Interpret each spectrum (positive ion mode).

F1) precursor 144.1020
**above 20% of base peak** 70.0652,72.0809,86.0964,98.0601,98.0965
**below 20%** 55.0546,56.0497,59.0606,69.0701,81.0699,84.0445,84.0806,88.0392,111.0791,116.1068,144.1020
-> Ion formula C7H14NO2+; adduct and structure open. Estimated probability 1.00. tR 5.4 min.
Peak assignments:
144.1020: C7H14NO2+ (precursor)
116.1068: C6H14NO+ loss of CO
98.0965: C6H12N+ loss of CH2O2
98.0601: C5H8NO+ loss of C2H6O
88.0392: C3H6NO2+ loss of C4H8
86.0964: C5H12N+ loss of C2H2O2
84.0806: C5H10N+ loss of C2H4O2
84.0445: C4H6NO+ loss of C3H8O
81.0699: C6H9+ loss of CH5NO2
72.0809: C4H10N+ loss of C3H4O2
70.0652: C4H8N+ loss of C3H6O2
69.0701: C5H9+ loss of C2H5NO2
56.0497: C3H6N+ loss of C4H8O2
55.0546: C4H7+ loss of C3H7NO2

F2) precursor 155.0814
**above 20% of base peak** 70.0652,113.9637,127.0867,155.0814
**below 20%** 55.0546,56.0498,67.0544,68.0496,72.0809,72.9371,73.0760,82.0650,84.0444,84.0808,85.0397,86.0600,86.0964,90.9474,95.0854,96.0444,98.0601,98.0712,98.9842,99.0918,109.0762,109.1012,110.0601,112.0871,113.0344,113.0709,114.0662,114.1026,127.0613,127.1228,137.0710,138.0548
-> Ion formula C7H11N2O2+; adduct and structure open. Estimated probability 0.99. tR 5.6 min.
Structure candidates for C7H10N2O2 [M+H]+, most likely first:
7% Cyclo-prolylglycine, O=C1NCC(=O)N2CCCC12
5% 1,3,4,7,8,8a-hexahydropyrrolo[1,2-a]pyrimidine-2,6-dione, O=C1CCN2C(=O)CCC2N1
3% 3-prop-2-enylpiperazine-2,5-dione, C=CCC1NC(=O)CNC1=O
85% none of these
Peak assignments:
155.0814: C7H11N2O2+ (precursor)
138.0548: C7H8NO2+ loss of NH3
137.0710: C7H9N2O+ loss of H2O
127.0867: C6H11N2O+ loss of CO
113.0709: C5H9N2O+ loss of C2H2O
113.0344: C4H5N2O2+ loss of C3H6
110.0601: C6H8NO+ loss of CH3NO
109.0762: C6H9N2+ loss of CH2O2
99.0918: C5H11N2+ loss of C2O2
98.0601: C5H8NO+ loss of C2H3NO
96.0444: C5H6NO+ loss of C2H5NO
86.0600: C4H8NO+ loss of C3H3NO
85.0397: C3H5N2O+ loss of C4H6O
84.0808: C5H10N+ loss of C2HNO2
84.0444: C4H6NO+ loss of C3H5NO
82.0650: C5H8N+ loss of C2H3NO2
73.0760: C3H9N2+ loss of C4H2O2
72.0809: C4H10N+ loss of C3HNO2
70.0652: C4H8N+ loss of C3H3NO2
68.0496: C4H6N+ loss of C3H5NO2
67.0544: C5H7+ loss of C2H4N2O2
56.0498: C3H6N+ loss of C4H5NO2
55.0546: C4H7+

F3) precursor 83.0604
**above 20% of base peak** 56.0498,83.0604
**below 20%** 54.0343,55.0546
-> C4H7N2+; most likely C4H6N2 as [M+H]+. No structure assigned. Estimated probability 0.99. tR 5.9 min.
Structure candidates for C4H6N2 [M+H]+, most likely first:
41% Fomepizole, Cc1cn[nH]c1
12% 4-methylimidazole, Cc1cnc[nH]1
4% 1-Methylimidazole, Cn1ccnc1
43% none of these
Peak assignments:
83.0604: C4H7N2+ (precursor)
56.0498: C3H6N+ loss of HCN

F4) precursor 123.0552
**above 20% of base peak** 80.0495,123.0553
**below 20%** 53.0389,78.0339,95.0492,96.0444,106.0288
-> C6H6N2O, [M+H]+: Nicotinamide or an isomer (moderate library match). NC(=O)c1cccnc1 The spectrum does not separate it from Isonicotinamide (NC(=O)c1ccncc1). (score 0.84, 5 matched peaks). tR 5.7 min.
Peak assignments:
123.0553: C6H7N2O+ (precursor)
106.0288: C6H4NO+ loss of NH3
96.0444: C5H6NO+ loss of HCN
80.0495: C5H6N+ loss of HNCO
78.0339: C5H4N+ loss of CH3NO
53.0389: C4H5+ loss of C2H2N2O

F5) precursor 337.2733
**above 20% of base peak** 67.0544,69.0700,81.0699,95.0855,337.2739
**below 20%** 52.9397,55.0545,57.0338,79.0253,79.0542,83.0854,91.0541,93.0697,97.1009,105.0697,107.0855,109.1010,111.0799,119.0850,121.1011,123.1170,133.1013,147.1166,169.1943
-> Ion formula C21H37O3+; adduct and structure open. Estimated probability 1.00. tR 5.5 min.
Peak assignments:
337.2739: C21H37O3+ (precursor)
169.1943: C12H25+
147.1166: C11H15+
133.1013: C10H13+
123.1170: C9H15+
121.1011: C9H13+
119.0850: C9H11+
111.0799: C7H11O+
109.1010: C8H13+
107.0855: C8H11+
105.0697: C8H9+
97.1009: C7H13+
95.0855: C7H11+
93.0697: C7H9+
91.0541: C7H7+
83.0854: C6H11+
81.0699: C6H9+
79.0542: C6H7+
69.0700: C5H9+
67.0544: C5H7+
57.0338: C3H5O+
55.0545: C4H7+

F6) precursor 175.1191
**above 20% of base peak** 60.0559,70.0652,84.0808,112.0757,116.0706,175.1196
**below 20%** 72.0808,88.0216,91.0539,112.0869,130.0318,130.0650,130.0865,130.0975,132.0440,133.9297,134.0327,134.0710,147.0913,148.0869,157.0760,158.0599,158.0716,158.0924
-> C6H15N4O2+; most likely C6H14N4O2 as [M+H]+. No structure assigned. Class: Carboxylic acids and derivatives. Estimated probability 0.87. tR 5.6 min.
Structure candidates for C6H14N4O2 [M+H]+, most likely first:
40% Arginine, NC(N)=NCCCC(N)C(=O)O
60% none of these
Peak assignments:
175.1196: C6H15N4O2+ (precursor)
158.0924: C6H12N3O2+ loss of NH3
130.0975: C5H12N3O+ loss of CH3NO
116.0706: C5H10NO2+ loss of CH5N3
112.0869: C5H10N3+ loss of CH5NO2
84.0808: C5H10N+ loss of CH5N3O2
72.0808: C4H10N+
70.0652: C4H8N+

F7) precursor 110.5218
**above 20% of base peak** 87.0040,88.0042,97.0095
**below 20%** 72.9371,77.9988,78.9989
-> No confident match or formula. tR 5.8 min.

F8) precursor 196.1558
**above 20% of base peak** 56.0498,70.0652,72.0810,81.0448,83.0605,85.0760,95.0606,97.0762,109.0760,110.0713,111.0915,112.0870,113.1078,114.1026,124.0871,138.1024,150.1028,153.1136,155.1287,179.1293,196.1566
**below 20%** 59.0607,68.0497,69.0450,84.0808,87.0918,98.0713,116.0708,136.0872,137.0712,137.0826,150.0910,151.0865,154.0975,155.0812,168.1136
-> Ion formula C9H18N5+; adduct and structure open. Estimated probability 0.98. tR 5.4 min.
Peak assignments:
196.1566: C9H18N5+ (precursor)
179.1293: C9H15N4+ loss of NH3
155.1287: C7H15N4+ loss of C2H3N
153.1136: C7H13N4+ loss of C2H5N
150.1028: C8H12N3+ loss of CH6N2
150.0910: C7H10N4+•
138.1024: C7H12N3+ loss of C2H6N2
137.0826: C6H9N4+ loss of C3H9N
136.0872: C7H10N3+ loss of C2H8N2
124.0871: C6H10N3+ loss of C3H8N2
114.1026: C5H12N3+ loss of C4H6N2
113.1078: C6H13N2+ loss of C3H5N3
112.0870: C5H10N3+ loss of C4H8N2
111.0915: C6H11N2+ loss of C3H7N3
110.0713: C5H8N3+ loss of C4H10N2
109.0760: C6H9N2+ loss of C3H9N3
98.0713: C4H8N3+ loss of C5H10N2
97.0762: C5H9N2+ loss of C4H9N3
95.0606: C5H7N2+
87.0918: C4H11N2+
85.0760: C4H9N2+
84.0808: C5H10N+
83.0605: C4H7N2+
81.0448: C4H5N2+
72.0810: C4H10N+
70.0652: C4H8N+
69.0450: C3H5N2+
68.0497: C4H6N+
59.0607: C2H7N2+
56.0498: C3H6N+

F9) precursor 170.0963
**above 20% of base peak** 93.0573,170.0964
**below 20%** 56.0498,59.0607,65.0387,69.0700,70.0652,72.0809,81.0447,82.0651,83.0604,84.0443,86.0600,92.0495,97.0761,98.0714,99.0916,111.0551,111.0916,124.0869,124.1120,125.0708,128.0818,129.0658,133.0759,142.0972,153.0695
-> Ion formula C12H12N+; adduct and structure open. Class: Benzene and substituted derivatives. Estimated probability 1.00. tR 5.6 min.
Peak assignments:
170.0964: C12H12N+ (precursor)
153.0695: C12H9+ loss of NH3
93.0573: C6H7N+•
92.0495: C6H6N+ loss of C6H6
82.0651: C5H8N+ loss of C7H4
70.0652: C4H8N+
65.0387: C5H5+
56.0498: C3H6N+

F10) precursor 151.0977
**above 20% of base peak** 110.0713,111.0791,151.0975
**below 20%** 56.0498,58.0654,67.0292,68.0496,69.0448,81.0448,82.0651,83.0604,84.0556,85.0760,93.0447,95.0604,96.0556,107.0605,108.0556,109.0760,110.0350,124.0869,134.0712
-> Ion formula C7H11N4+; adduct and structure open. Estimated probability 0.99. tR 5.5 min.
Peak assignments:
151.0975: C7H11N4+ (precursor)
134.0712: C7H8N3+ loss of NH3
124.0869: C6H10N3+ loss of HCN
110.0713: C5H8N3+ loss of C2H3N
109.0760: C6H9N2+ loss of CH2N2
108.0556: C5H6N3+ loss of C2H5N
107.0605: C6H7N2+ loss of CH4N2
96.0556: C4H6N3+ loss of C3H5N
93.0447: C5H5N2+ loss of C2H6N2
84.0556: C3H6N3+ loss of C4H5N
83.0604: C4H7N2+ loss of C3H4N2
82.0651: C5H8N+ loss of C2H3N3
81.0448: C4H5N2+ loss of C3H6N2
69.0448: C3H5N2+ loss of C4H6N2
68.0496: C4H6N+ loss of C3H5N3
67.0292: C3H3N2+ loss of C4H8N2
58.0654: C3H8N+ loss of C4H3N3
56.0498: C3H6N+ loss of C4H5N3

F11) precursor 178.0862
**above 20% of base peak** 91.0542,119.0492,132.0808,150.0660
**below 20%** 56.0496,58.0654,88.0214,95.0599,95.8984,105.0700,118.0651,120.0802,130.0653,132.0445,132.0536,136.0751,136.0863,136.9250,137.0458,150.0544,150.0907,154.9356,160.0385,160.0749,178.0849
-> Ion formula C10H12NO2+; adduct and structure open. Estimated probability 0.99. tR 5.7 min.
Peak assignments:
178.0849: C10H12NO2+ (precursor)
160.0749: C10H10NO+ loss of H2O
150.0907: C9H12NO+ loss of CO
150.0544: C8H8NO2+ loss of C2H4
136.0751: C8H10NO+ loss of C2H2O
132.0808: C9H10N+ loss of CH2O2
130.0653: C9H8N+ loss of CH4O2
120.0802: C8H10N+ loss of C2H2O2
119.0492: C8H7O+ loss of C2H5NO
118.0651: C8H8N+ loss of C2H4O2
105.0700: C8H9+ loss of C2H3NO2
91.0542: C7H7+ loss of C3H5NO2
58.0654: C3H8N+
56.0496: C3H6N+

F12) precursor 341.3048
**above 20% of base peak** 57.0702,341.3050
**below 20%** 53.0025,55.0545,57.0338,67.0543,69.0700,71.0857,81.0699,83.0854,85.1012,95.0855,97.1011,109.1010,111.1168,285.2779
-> Ion formula C21H41O3+; adduct and structure open. May be an in-source fragment. Estimated probability 1.00. tR 5.6 min.
Peak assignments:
341.3050: C21H41O3+ (precursor)
109.1010: C8H13+
97.1011: C7H13+
95.0855: C7H11+
85.1012: C6H13+
83.0854: C6H11+
81.0699: C6H9+
71.0857: C5H11+
69.0700: C5H9+
67.0543: C5H7+
57.0702: C4H9+
57.0338: C3H5O+
55.0545: C4H7+
53.0025: C3HO+

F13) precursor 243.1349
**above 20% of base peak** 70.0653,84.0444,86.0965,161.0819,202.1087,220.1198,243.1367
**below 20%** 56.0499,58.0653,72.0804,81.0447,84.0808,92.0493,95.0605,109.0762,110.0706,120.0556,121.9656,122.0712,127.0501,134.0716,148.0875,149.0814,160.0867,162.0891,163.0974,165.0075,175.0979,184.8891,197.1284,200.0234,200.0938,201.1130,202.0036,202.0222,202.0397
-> Ion formula C12H15N6+; adduct and structure open. This ion alone may not settle the call. Estimated probability 0.95. tR 5.5 min.
Peak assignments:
243.1367: C12H15N6+ (precursor)
202.1087: C10H12N5+ loss of C2H3N
201.1130: C11H13N4+ loss of CH2N2
200.0938: C10H10N5+ loss of C2H5N
175.0979: C9H11N4+ loss of C3H4N2
163.0974: C8H11N4+ loss of C4H4N2
161.0819: C8H9N4+ loss of C4H6N2
160.0867: C9H10N3+ loss of C3H5N3
149.0814: C7H9N4+ loss of C5H6N2
148.0875: C8H10N3+ loss of C4H5N3
134.0716: C7H8N3+
122.0712: C6H8N3+
120.0556: C6H6N3+
110.0706: C5H8N3+
109.0762: C6H9N2+
95.0605: C5H7N2+
92.0493: C6H6N+
84.0808: C5H10N+
81.0447: C4H5N2+
72.0804: C4H10N+
70.0653: C4H8N+
58.0653: C3H8N+
56.0499: C3H6N+

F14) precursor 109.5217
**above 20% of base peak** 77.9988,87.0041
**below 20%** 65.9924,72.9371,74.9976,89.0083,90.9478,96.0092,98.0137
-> No annotation. tR 5.8 min.

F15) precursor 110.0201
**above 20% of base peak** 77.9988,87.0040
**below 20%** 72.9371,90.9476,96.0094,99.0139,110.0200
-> Not annotated. tR 5.8 min.

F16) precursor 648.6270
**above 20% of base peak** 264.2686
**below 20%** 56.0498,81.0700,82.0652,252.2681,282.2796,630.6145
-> [M+H]+ of Cer 18:1;O2/24:1, C42H81NO3 (rule-based lipid annotation). Double-bond positions are not determined. tR 5.4 min.
Peak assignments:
282.2796: C18H36NO+
264.2686: C18H34N+
252.2681: C17H34N+
82.0652: C5H8N+
81.0700: C6H9+
56.0498: C3H6N+

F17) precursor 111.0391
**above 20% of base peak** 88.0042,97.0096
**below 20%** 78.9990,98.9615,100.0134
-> No annotation. tR 5.8 min.

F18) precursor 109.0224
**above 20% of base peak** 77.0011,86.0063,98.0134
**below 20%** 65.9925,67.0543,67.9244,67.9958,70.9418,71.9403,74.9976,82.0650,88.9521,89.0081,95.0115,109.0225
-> No annotation. tR 5.9 min.

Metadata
Instrument: Q Exactive
Study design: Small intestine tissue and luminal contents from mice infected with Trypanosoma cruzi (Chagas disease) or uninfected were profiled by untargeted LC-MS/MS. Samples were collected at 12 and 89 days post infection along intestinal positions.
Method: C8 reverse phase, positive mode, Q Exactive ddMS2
Run type: blank
Project: Mice GIMap Small-Intestine Positive
